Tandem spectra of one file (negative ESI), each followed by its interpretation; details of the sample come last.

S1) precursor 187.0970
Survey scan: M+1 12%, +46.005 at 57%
#1 125.096 ... 100 C8H13O- loss of CH2O3
#2 187.097 ... 77 C9H15O4- precursor
#3 107.049 ... 44 C7H7O- loss of C2H8O3
#4 79.956 ... 11
#5 97.064 ... 11 C6H9O- loss of C3H6O3
#6 59.013 ... 8 C2H3O2-
#7 123.080 ... 5 C8H11O- loss of CH2O2 + H2O
#8 143.114 ... 5
#9 143.110 ... 5
#10 130.086 ... 5
#11 141.127 ... 3
#12 169.086 ... 3
#13 57.033 ... 2
#14 73.039 ... 2
Call: C9H15O4-; most likely C9H16O4 as [M-H]-. No structure assigned. Likely class: Fatty Acyls. (p = 0.99). Retention time: 6.1 min. CE 40.
Candidates for C9H16O4 [M-H]-, with the chance of each: 37% Azelaic acid, O=C(O)CCCCCCCC(=O)O; 12% 3-ethylheptanedioic acid, CCC(CCCC(=O)O)CC(=O)O; 10% 3,4-dimethylheptanedioic acid, CC(CCC(=O)O)C(C)CC(=O)O; 41% not listed

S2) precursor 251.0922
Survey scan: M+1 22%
#1 251.092 ... 100 C13H15O5- precursor
#2 163.075 ... 55 C10H11O2- loss of C3H4O3
#3 189.054 ... 18 C11H9O3- loss of C2H6O2
#4 233.080 ... 11 C13H13O4- loss of H2O
#5 120.959 ... 8
#6 79.956 ... 7
#7 207.102 ... 6 C12H15O3- loss of CO2
#8 148.052 ... 4
#9 207.064 ... 3 C11H11O4- loss of C2H4O
#10 80.963 ... 3
#11 163.107 ... 2
#12 163.043 ... 2
#13 76.969 ... 2
#14 188.034 ... 2
Call: C13H15O5-; most likely C13H16O5 as [M-H]-. No structure assigned. (p = 0.99). Retention time: 6.1 min. CE 40.
Candidates for C13H16O5 [M-H]-, with the chance of each: 14% Dihydrocitrinin, Cc1c(O)c(C(=O)O)c(O)c2c1C(C)C(C)OC2; 5% Cc1c(O)cc2c(c1O)C(=O)OC(CC(C)O)C2 (in silico); 81% not listed

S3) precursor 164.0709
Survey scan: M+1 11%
#1 147.044 ... 100 C9H7O2- loss of NH3
#2 164.070 ... 79 C9H10NO2- precursor
#3 72.008 ... 32 C2H2NO2- loss of C7H8
#4 83.990 ... 7
#5 120.043 ... 7
#6 103.054 ... 4 C8H7- loss of CH3NO2
#7 91.054 ... 4
#8 92.048 ... 3
#9 108.044 ... 3
#10 136.039 ... 3
#11 94.029 ... 2
#12 93.033 ... 2
#13 147.065 ... 2
Call: Composition C9H10NO2-; not identified further. Likely class: Carboxylic acids and derivatives. (p = 1.00). Retention time: 6.1 min. CE 40.

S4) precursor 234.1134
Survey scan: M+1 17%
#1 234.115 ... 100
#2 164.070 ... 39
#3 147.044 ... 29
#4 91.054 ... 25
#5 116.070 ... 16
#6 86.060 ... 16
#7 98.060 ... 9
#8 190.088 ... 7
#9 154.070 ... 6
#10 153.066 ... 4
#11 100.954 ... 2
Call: No confident match or formula. Retention time: 6.1 min. CE 40.

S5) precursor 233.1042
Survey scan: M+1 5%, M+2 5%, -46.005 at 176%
#1 233.107 ... 100
#2 153.066 ... 95 C7H9N2O2- loss of C4H4N2
#3 205.076 ... 22
#4 67.029 ... 22 C3H3N2-
#5 125.035 ... 15 C5H5N2O2-
#6 215.062 ... 13
#7 165.127 ... 11
#8 152.057 ... 9
#9 165.062 ... 9
#10 189.055 ... 7
#11 190.096 ... 6 C10H12N3O- loss of HNCO
#12 111.008 ... 6
#13 147.044 ... 6
#14 151.050 ... 5 C7H7N2O2- loss of C4H6N2
Call: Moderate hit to Cyclo(his-pro), O=C1NC(Cc2cnc[nH]2)C(=O)N2CCCC12; C11H14N4O2 as [M-H]-. The formula is firmer than the structure. (Organic acids and derivatives / Carboxylic acids and derivatives). Retention time: 6.1 min. CE 40.

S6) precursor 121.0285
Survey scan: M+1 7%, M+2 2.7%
#1 121.028 ... 100 C7H5O2- precursor
#2 93.033 ... 1 C6H5O- loss of CO
#3 92.025 ... 1
Call: C7H5O2-; most likely C7H6O2 as [M-H]-. No structure assigned. Likely class: Organooxygen compounds. (p = 1.00). Retention time: 6.1 min. CE 40.
Candidates for C7H6O2 [M-H]-, with the chance of each: 30% 4-hydroxybenzaldehyde, O=Cc1ccc(O)cc1; 21% 3-Hydroxybenzaldehyde, O=Cc1cccc(O)c1; 18% 3-(hydroxymethylidene)cyclopenta-1,4-diene-1-carbaldehyde, O=CC1=CC(=CO)C=C1; 31% not listed

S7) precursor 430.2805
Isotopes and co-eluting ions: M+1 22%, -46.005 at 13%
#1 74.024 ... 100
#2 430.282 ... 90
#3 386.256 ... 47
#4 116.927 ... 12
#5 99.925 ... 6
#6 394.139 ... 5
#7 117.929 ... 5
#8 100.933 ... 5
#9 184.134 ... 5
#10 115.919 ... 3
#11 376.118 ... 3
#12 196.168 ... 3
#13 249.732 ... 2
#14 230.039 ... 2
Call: Unassigned. Retention time: 6.1 min. CE 40.

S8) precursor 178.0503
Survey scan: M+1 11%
#1 92.049 ... 100 C6H6N- loss of C3H2O3
#2 134.060 ... 77 C8H8NO- loss of CO2
#3 178.051 ... 55 C9H8NO3- precursor
#4 136.039 ... 36 C7H6NO2- loss of C2H2O
#5 108.044 ... 25 C6H6NO- loss of C3H2O2
#6 107.037 ... 11
#7 161.889 ... 5
#8 80.050 ... 4 C5H6N- loss of C4H2O3
Call: C9H8NO3-; most likely C9H9NO3 as [M-H]-. No structure assigned. (p = 0.98). Retention time: 6.1 min. CE 40.
Candidates for C9H9NO3 [M-H]-, with the chance of each: 43% N-Acetylanthranilic acid, CC(=O)Nc1ccccc1C(=O)O; 19% 4-Acetamidobenzoic acid, CC(=O)Nc1ccc(C(=O)O)cc1; 38% not listed

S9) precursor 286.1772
#1 286.176 ... 100 C13H24N3O4- precursor
#2 129.102 ... 56 C6H13N2O-
#3 116.070 ... 55 C5H10NO2-
#4 242.187 ... 28 C12H24N3O2- loss of CO2
#5 134.031 ... 23
#6 133.029 ... 16 C8H5O2-
#7 74.023 ... 14 C2H4NO2-
#8 169.097 ... 13 C8H13N2O2-
#9 143.118 ... 12 C7H15N2O-
#10 141.101 ... 9 C7H13N2O-
#11 151.004 ... 9
#12 200.041 ... 8
#13 88.039 ... 8 C3H6NO2-
#14 218.051 ... 7
Call: C13H24N3O4-; most likely C13H25N3O4 as [M-H]-. No structure assigned. Likely class: Polypeptides. (p = 0.94). Retention time: 6.1 min. CE 40.

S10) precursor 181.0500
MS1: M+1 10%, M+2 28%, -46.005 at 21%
#1 181.048 ... 100 C9H9O4- precursor
#2 153.019 ... 33 C7H5O4- loss of C2H4
#3 109.028 ... 29 C6H5O2- loss of C3H4O2
#4 108.021 ... 27
#5 152.011 ... 9
#6 112.984 ... 7
#7 163.038 ... 6 C9H7O3- loss of H2O
#8 135.044 ... 5 C8H7O2- loss of CH2O2
#9 119.048 ... 4 C8H7O- loss of CH2O3
#10 166.025 ... 3
#11 163.004 ... 2
#12 93.034 ... 2 C6H5O- loss of C3H4O3
#13 137.059 ... 2 C8H9O2- loss of CO2
#14 137.022 ... 2 C7H5O3- loss of C2H4O
Call: Composition C9H9O4-; not identified further. Likely class: Benzene and substituted derivatives. (p = 1.00). Retention time: 6.1 min. CE 40.

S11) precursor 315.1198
#1 315.120 ... 100 C13H19N2O7- precursor
#2 128.034 ... 68 C5H6NO3-
#3 168.066 ... 44 C8H10NO3-
#4 102.055 ... 39 C4H8NO2-
#5 300.028 ... 29
#6 142.086 ... 18 C7H12NO2-
#7 271.125 ... 17 C12H19N2O5- loss of CO2
#8 87.007 ... 17 C3H3O3-
#9 146.045 ... 16 C5H8NO4-
#10 141.065 ... 13 C6H9N2O2-
#11 140.057 ... 11
#12 186.077 ... 11
#13 112.935 ... 11
#14 124.076 ... 9 C7H10NO-
Call: Composition C13H19N2O7-; not identified further. (p = 0.96). Retention time: 6.1 min. CE 40.

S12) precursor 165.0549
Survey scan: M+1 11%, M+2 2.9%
#1 147.044 ... 100 C9H7O2- loss of H2O
#2 165.054 ... 50 C9H9O3- precursor
#3 119.049 ... 26 C8H7O- loss of CH2O2
#4 72.992 ... 21 C2HO3- loss of C7H8
#5 121.064 ... 17
#6 121.028 ... 8
#7 103.054 ... 5 C8H7- loss of CH2O3
#8 148.047 ... 5
#9 149.007 ... 4
#10 91.054 ... 3 C7H7- loss of C2H2O3
#11 106.042 ... 2
#12 96.958 ... 2
#13 147.065 ... 2
#14 72.008 ... 1
Call: 3-phenyllactic acid, C9H10O3, [M-H]-, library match (level 2). SMILES c1ccccc1CC(O)C(=O)O Could also be Tropic acid (O=C(O)C(CO)c1ccccc1). Retention time: 6.1 min. CE 40.

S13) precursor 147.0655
#1 147.065 ... 100 C6H11O4- precursor
#2 85.028 ... 38 C4H5O2- loss of C2H6O2
#3 71.049 ... 38 C4H7O- loss of C2H4O3
#4 103.039 ... 36 C4H7O3- loss of C2H4O
#5 75.007 ... 22 C2H3O3- loss of C4H8O
#6 119.050 ... 18
#7 101.023 ... 16 C4H5O3- loss of C2H6O
#8 57.033 ... 13 C3H5O- loss of C3H6O3
#9 102.930 ... 12
#10 87.007 ... 9 C3H3O3- loss of C3H8O
#11 100.923 ... 8
Call: Composition C6H11O4-; not identified further. (p = 1.00). Retention time: 6.1 min. CE 40.

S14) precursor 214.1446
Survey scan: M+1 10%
#1 130.086 ... 100 C6H12NO2- loss of C5H8O
#2 214.145 ... 69 C11H20NO3- precursor
#3 88.039 ... 10 C3H6NO2-
#4 170.118 ... 10 C9H16NO2- loss of C2H4O
#5 170.155 ... 8 C10H20NO- loss of CO2
#6 134.006 ... 6
#7 66.034 ... 5 C4H4N-
#8 116.071 ... 4 C5H10NO2- loss of C6H10O
#9 170.060 ... 3
#10 196.100 ... 3
#11 116.050 ... 2
#12 110.025 ... 2
Call: C11H20NO3-; most likely C11H21NO3 as [M-H]-. No structure assigned. Likely class: Carboxylic acids and derivatives. (p = 0.99). Retention time: 6.1 min. CE 40.
Candidates for C11H21NO3 [M-H]-, with the chance of each: 7% 4-methyl-2-(pentanoylamino)pentanoic acid, CCCCC(=O)NC(CC(C)C)C(=O)O (in silico); 4% Val-C6:0, CCCCCC(=O)NC(C(=O)O)C(C)C; 89% not listed

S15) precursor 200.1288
#1 130.086 ... 100 C6H12NO2- loss of C4H6O
#2 200.129 ... 71 C10H18NO3- precursor
#3 156.103 ... 48
#4 116.070 ... 24 C5H10NO2- loss of C5H8O
#5 88.040 ... 8 C3H6NO2-
#6 128.107 ... 6 C7H14NO- loss of C3H4O2
#7 99.925 ... 6
#8 156.135 ... 5
#9 156.078 ... 5
#10 182.085 ... 4
#11 74.024 ... 4 C2H4NO2-
#12 143.119 ... 4
#13 99.097 ... 3
#14 85.868 ... 3
Call: C10H18NO3-; most likely C10H19NO3 as [M-H]-. No structure assigned. Likely class: Carboxylic acids and derivatives. (p = 0.99). Retention time: 6.1 min. CE 40.
Candidates for C10H19NO3 [M-H]-, with the chance of each: 20% C4:0 N-Acyl Leucine, CCCC(=O)NC(CC(C)C)C(=O)O; 4% N-butyryl-isoleucine, CCCC(=O)NC(C(=O)O)C(C)CC; 76% not listed

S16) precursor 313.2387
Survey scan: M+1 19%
#1 313.239 ... 100 C18H33O4- precursor
#2 183.138 ... 23 C11H19O2-
#3 129.091 ... 12 C7H13O2-
#4 99.081 ... 10 C6H11O-
#5 201.112 ... 8 C10H17O4-
#6 295.228 ... 7 C18H31O3- loss of H2O
#7 139.112 ... 4 C9H15O-
#8 233.057 ... 4
#9 277.217 ... 3 C18H29O2- loss of 2 H2O
#10 171.103 ... 2
#11 183.104 ... 2
#12 58.005 ... 2
#13 195.139 ... 2 C12H19O2-
#14 130.087 ... 2
Call: Composition C18H33O4-; not identified further. Likely class: Fatty Acyls. (p = 1.00). Retention time: 6.1 min. CE 40.

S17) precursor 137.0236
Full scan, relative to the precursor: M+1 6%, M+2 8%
#1 137.023 ... 100 C7H5O3- precursor
#2 93.033 ... 99 C6H5O- loss of CO2
#3 109.027 ... 4 C6H5O2- loss of CO
#4 92.053 ... 2
#5 108.021 ... 2
Call: C7H5O3-; most likely C7H6O3 as [M-H]-. No structure assigned. (p = 0.99). Retention time: 6.1 min. CE 40.
Candidates for C7H6O3 [M-H]-, with the chance of each: 34% 4-Hydroxybenzoic acid, O=C(O)c1ccc(O)cc1; 15% Salicylic acid, O=C(O)c1ccccc1O; 3% 3-oxocyclohexa-1,4-diene-1-carboxylic acid, O=C1C=CCC(C(=O)O)=C1; 48% not listed

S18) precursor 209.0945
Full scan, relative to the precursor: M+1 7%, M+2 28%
#1 78.958 ... 100 O3P-
#2 153.031 ... 48 C4H10O4P- loss of C4H8
#3 141.090 ... 11
#4 121.028 ... 8
#5 167.061 ... 6
#6 181.084 ... 6
#7 87.044 ... 5
#8 96.958 ... 5
#9 121.064 ... 4 C8H9O- loss of H9O3P
#10 91.054 ... 4 C7H7-
#11 165.054 ... 4
#12 183.103 ... 3
#13 66.033 ... 3
#14 180.995 ... 2
Call: C8H18O4P-; most likely C8H19O4P as [M-H]-. No structure assigned. Likely class: Organic phosphoric acids and derivatives. (p = 0.98). Retention time: 6.1 min. CE 40.
Candidates for C8H19O4P [M-H]-, with the chance of each: 22% Di-n-butyl phosphate, CCCCOP(=O)(O)OCCCC; 6% ditert-butyl hydrogen phosphate, CC(C)(C)OP(=O)(O)OC(C)(C)C; 4% bis(2-methylpropyl) hydrogen phosphate, CC(C)COP(=O)(O)OCC(C)C; 68% not listed

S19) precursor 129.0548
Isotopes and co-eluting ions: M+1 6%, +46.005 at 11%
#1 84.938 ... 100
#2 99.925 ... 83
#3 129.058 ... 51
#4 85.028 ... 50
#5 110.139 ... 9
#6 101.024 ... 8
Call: Not annotated. Retention time: 6.1 min. CE 40.

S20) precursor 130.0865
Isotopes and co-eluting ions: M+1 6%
#1 130.086 ... 100 C6H12NO2- precursor
#2 88.040 ... 9 C3H6NO2- loss of C3H6
#3 61.987 ... 2
#4 86.060 ... 1 C4H8NO- loss of C2H4O
#5 112.039 ... 1
#6 72.926 ... 1
Call: Composition C6H12NO2-; not identified further. Likely class: Carboxylic acids and derivatives. (p = 1.00). Retention time: 6.1 min. CE 40.

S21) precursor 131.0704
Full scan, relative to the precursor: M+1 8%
#1 131.070 ... 100 C6H11O3- precursor
#2 85.065 ... 100 C5H9O- loss of CH2O2
#3 113.925 ... 64
#4 98.938 ... 12
#5 87.044 ... 7 C4H7O2- loss of C2H4O
#6 69.033 ... 6 C4H5O- loss of C2H6O2
#7 85.028 ... 4
#8 113.060 ... 2
#9 129.055 ... 2
#10 69.025 ... 2
#11 124.069 ... 2
Call: Composition C6H11O3-; not identified further. Likely class: Fatty Acyls. (p = 1.00). Retention time: 6.1 min. CE 40.

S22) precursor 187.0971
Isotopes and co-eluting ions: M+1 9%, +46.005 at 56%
#1 125.096 ... 100 C8H13O- loss of CH2O3
#2 187.097 ... 83 C9H15O4- precursor
#3 107.049 ... 46 C7H7O- loss of C2H8O3
#4 79.956 ... 11
#5 97.065 ... 10 C6H9O- loss of C3H6O3
#6 59.013 ... 8 C2H3O2-
#7 130.086 ... 8
#8 123.080 ... 5 C8H11O- loss of CH2O2 + H2O
#9 143.114 ... 5
#10 143.110 ... 5
#11 57.033 ... 3
#12 141.127 ... 2
#13 169.085 ... 2
#14 73.039 ... 2
Call: C9H15O4-; most likely C9H16O4 as [M-H]-. No structure assigned. Likely class: Fatty Acyls. (p = 0.99). Retention time: 6.1 min. CE 40.
Candidates for C9H16O4 [M-H]-, with the chance of each: 37% Azelaic acid, O=C(O)CCCCCCCC(=O)O; 12% 3-ethylheptanedioic acid, CCC(CCCC(=O)O)CC(=O)O; 10% 3,4-dimethylheptanedioic acid, CC(CCC(=O)O)C(C)CC(=O)O; 41% not listed

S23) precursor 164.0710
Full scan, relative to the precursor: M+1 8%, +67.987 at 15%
#1 147.044 ... 100 C9H7O2- loss of NH3
#2 164.071 ... 81 C9H10NO2- precursor
#3 72.008 ... 31 C2H2NO2- loss of C7H8
#4 83.990 ... 11
#5 120.044 ... 9 C7H6NO- loss of C2H4O
#6 103.054 ... 5 C8H7- loss of CH3NO2
#7 91.054 ... 5 C7H7- loss of C2H3NO2
#8 107.037 ... 3
#9 136.040 ... 2
#10 92.049 ... 2
#11 93.033 ... 2
#12 108.044 ... 2
#13 147.005 ... 2
#14 94.029 ... 2
Call: Composition C9H10NO2-; not identified further. Likely class: Carboxylic acids and derivatives. (p = 1.00). Retention time: 6.1 min. CE 40.

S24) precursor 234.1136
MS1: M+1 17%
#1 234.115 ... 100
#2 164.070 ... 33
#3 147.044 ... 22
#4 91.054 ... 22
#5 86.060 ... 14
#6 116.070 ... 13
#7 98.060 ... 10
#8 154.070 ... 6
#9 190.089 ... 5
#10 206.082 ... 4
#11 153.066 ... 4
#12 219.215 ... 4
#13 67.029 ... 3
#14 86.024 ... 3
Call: No confident match or formula. Retention time: 6.1 min. CE 40.

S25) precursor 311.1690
#1 311.166 ... 100 C17H27O3S- precursor
#2 183.011 ... 49 C8H7O3S-
#3 223.170 ... 14 C14H23O2- loss of C3H4OS
#4 293.212 ... 7
#5 87.044 ... 6 C4H7O2-
#6 184.019 ... 3
#7 183.048 ... 3 C9H11O2S-
#8 197.028 ... 3
#9 57.034 ... 3 C3H5O-
#10 79.956 ... 3
#11 183.137 ... 2 C11H19O2-
#12 170.001 ... 2
#13 58.005 ... 2
#14 59.013 ... 2
Call: C17H27O3S-; most likely C17H28O3S as [M-H]-. No structure assigned. (p = 0.91). Retention time: 6.1 min. CE 40.
Candidates for C17H28O3S [M-H]-, with the chance of each: 44% 4-undecylbenzenesulfonic acid, CCCCCCCCCCCc1ccc(S(=O)(=O)O)cc1; 8% 4-undecan-3-ylbenzenesulfonic acid, CCCCCCCCC(CC)c1ccc(S(=O)(=O)O)cc1; 4% C11-LAS, CCCCCCC(CCCC)c1ccc(S(=O)(=O)O)cc1; 44% not listed

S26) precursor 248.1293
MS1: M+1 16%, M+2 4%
#1 248.130 ... 100 C14H18NO3- precursor
#2 164.071 ... 60 C9H10NO2- loss of C5H8O
#3 130.086 ... 29
#4 147.044 ... 27 C9H7O2-
#5 91.054 ... 17 C7H7-
#6 100.076 ... 17 C5H10NO-
#7 112.076 ... 7 C6H10NO-
#8 174.055 ... 4
#9 116.071 ... 4
#10 180.065 ... 3
#11 72.008 ... 3
#12 164.025 ... 2
#13 84.937 ... 2
Call: Level 3: C14H19NO3 | [M-H]- | 2-pentanamido-3-phenylpropanoic acid or isomer | OC(=O)C(Cc1ccccc1)NC(=O)CCCC. Retention time: 6.1 min. CE 40.

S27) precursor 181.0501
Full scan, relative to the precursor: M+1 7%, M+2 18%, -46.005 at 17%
#1 181.048 ... 100 C9H9O4- precursor
#2 153.018 ... 32 C7H5O4- loss of C2H4
#3 108.021 ... 28
#4 109.028 ... 28 C6H5O2- loss of C3H4O2
#5 112.985 ... 13
#6 152.010 ... 10
#7 119.050 ... 5 C8H7O- loss of CH2O3
#8 135.044 ... 5 C8H7O2- loss of CH2O2
#9 163.038 ... 5 C9H7O3- loss of H2O
#10 93.033 ... 2 C6H5O- loss of C3H4O3
#11 72.992 ... 2 C2HO3-
#12 163.002 ... 2
#13 107.048 ... 2 C7H7O- loss of C2H2O3
#14 124.015 ... 2
Call: Composition C9H9O4-; not identified further. Likely class: Benzene and substituted derivatives. (p = 1.00). Retention time: 6.1 min. CE 40.

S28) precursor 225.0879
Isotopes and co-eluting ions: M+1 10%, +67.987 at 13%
#1 225.086 ... 100 C10H13N2O4- precursor
#2 181.097 ... 41 C9H13N2O2- loss of CO2
#3 165.066 ... 23 C8H9N2O2- loss of C2H4O2
#4 80.964 ... 20
#5 153.066 ... 19 C7H9N2O2- loss of C3H4O2
#6 181.072 ... 17
#7 144.909 ... 15
#8 152.058 ... 11
#9 71.013 ... 10 C3H3O2-
#10 82.029 ... 10 C4H4NO-
#11 130.066 ... 10 C9H8N- loss of CH5NO4
#12 113.071 ... 10 C5H9N2O-
#13 59.013 ... 9 C2H3O2-
#14 112.040 ... 9 C5H6NO2-
Call: Composition C10H13N2O4-; not identified further. Likely class: Carboxylic acids and derivatives. (p = 0.98). Retention time: 6.1 min. CE 40.

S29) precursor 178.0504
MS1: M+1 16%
#1 92.049 ... 100 C6H6N- loss of C3H2O3
#2 134.060 ... 76 C8H8NO- loss of CO2
#3 178.050 ... 54 C9H8NO3- precursor
#4 136.039 ... 36 C7H6NO2- loss of C2H2O
#5 108.044 ... 19 C6H6NO- loss of C3H2O2
#6 107.036 ... 8
#7 134.037 ... 5
Call: C9H8NO3-; most likely C9H9NO3 as [M-H]-. No structure assigned. (p = 0.99). Retention time: 6.1 min. CE 40.
Candidates for C9H9NO3 [M-H]-, with the chance of each: 44% N-Acetylanthranilic acid, CC(=O)Nc1ccccc1C(=O)O; 19% 4-Acetamidobenzoic acid, CC(=O)Nc1ccc(C(=O)O)cc1; 37% not listed

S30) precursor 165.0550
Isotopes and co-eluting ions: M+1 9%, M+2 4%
#1 147.044 ... 100 C9H7O2- loss of H2O
#2 165.054 ... 55 C9H9O3- precursor
#3 119.049 ... 29 C8H7O- loss of CH2O2
#4 72.992 ... 24 C2HO3- loss of C7H8
#5 121.065 ... 13
#6 121.029 ... 9
#7 103.054 ... 6 C8H7- loss of CH2O3
#8 148.047 ... 5
#9 149.008 ... 3
#10 96.959 ... 3
#11 91.054 ... 2 C7H7- loss of C2H2O3
#12 147.066 ... 2
#13 106.041 ... 1
#14 93.033 ... 1
Call: Level 2: 3-phenyllactic acid | C9H10O3 | [M-H]- | c1cccc(CC(O)C(=O)O)c1 The isomer Tropic acid (O=C(O)C(CO)c1ccccc1) fits about as well. Retention time: 6.1 min. CE 40.

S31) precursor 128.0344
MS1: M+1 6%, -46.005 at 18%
#1 128.034 ... 100 C5H6NO3- precursor
#2 82.029 ... 2 C4H4NO- loss of CH2O2
#3 84.044 ... 1 C4H6NO- loss of CO2
#4 115.863 ... 1
Call: Composition C5H6NO3-; not identified further. Likely class: Carboxylic acids and derivatives. Possibly formed in the source. (p = 1.00). Retention time: 6.1 min. CE 40.

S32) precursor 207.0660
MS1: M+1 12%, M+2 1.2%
#1 207.065 ... 100 C11H11O4- precursor
#2 135.044 ... 31 C8H7O2- from *C=Cc1ccc(O)c(O)c1
#3 179.034 ... 22 C9H7O4- caffeate
#4 134.036 ... 17
#5 161.023 ... 16 C9H5O3- loss of C2H6O
#6 133.028 ... 7 C8H5O2- from *C=Cc1ccc(O)c(O)c1
#7 161.046 ... 5
#8 73.028 ... 5
#9 137.023 ... 2 C7H5O3- loss of C4H6O
#10 178.026 ... 2
#11 59.013 ... 2
#12 139.002 ... 1
#13 164.894 ... 1
#14 178.998 ... 1
Call: Neutral formula C11H12O4 ([M-H]-); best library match Ethyl caffeate, SMILES CCOC(=O)C=Cc1ccc(O)c(O)c1. Belongs to Phenylpropanoids and polyketides / Cinnamic acids and derivatives. Retention time: 6.1 min. CE 40.

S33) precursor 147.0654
#1 147.065 ... 100 C6H11O4- precursor
#2 85.028 ... 38 C4H5O2- loss of C2H6O2
#3 71.049 ... 35 C4H7O- loss of C2H4O3
#4 103.039 ... 21 C4H7O3- loss of C2H4O
#5 119.049 ... 16
#6 101.023 ... 12 C4H5O3- loss of C2H6O
#7 57.034 ... 11 C3H5O- loss of C3H6O3
#8 59.013 ... 11 C2H3O2- loss of C4H8O2
#9 75.008 ... 8 C2H3O3- loss of C4H8O
#10 101.059 ... 8 C5H9O2- loss of CH2O2
#11 102.931 ... 7
#12 100.925 ... 7
Call: Composition C6H11O4-; not identified further. (p = 1.00). Retention time: 6.2 min. CE 40.
